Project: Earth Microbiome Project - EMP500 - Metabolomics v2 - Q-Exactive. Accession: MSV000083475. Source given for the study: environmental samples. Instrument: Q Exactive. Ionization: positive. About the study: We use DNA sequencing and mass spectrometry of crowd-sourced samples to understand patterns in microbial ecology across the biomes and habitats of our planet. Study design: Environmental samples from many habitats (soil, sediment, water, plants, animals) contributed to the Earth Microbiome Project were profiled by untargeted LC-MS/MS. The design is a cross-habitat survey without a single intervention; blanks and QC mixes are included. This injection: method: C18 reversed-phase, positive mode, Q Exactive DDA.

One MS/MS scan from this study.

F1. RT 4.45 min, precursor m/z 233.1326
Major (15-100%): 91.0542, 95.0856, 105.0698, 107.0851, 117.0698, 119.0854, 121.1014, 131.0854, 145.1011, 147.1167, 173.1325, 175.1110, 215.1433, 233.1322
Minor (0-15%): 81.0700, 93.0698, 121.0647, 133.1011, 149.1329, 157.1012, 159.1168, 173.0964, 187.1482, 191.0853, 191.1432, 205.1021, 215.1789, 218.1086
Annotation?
Ion formula C18H17+; adduct and structure open. Confidence 1.00.
Peaks:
m/z 233.1322 C18H17+ (precursor)
m/z 218.1086 C17H14+•
m/z 205.1021 C16H13+ (C2H4 lost)
m/z 191.0853 C15H11+ (C3H6 lost)
m/z 157.1012 C12H13+ (C6H4 lost)
m/z 145.1011 C11H13+ (C7H4 lost)
m/z 133.1011 C10H13+
m/z 131.0854 C10H11+
m/z 119.0854 C9H11+
m/z 117.0698 C9H9+
m/z 107.0851 C8H11+
m/z 105.0698 C8H9+
m/z 95.0856 C7H11+
m/z 93.0698 C7H9+
m/z 91.0542 C7H7+
m/z 81.0700 C6H9+
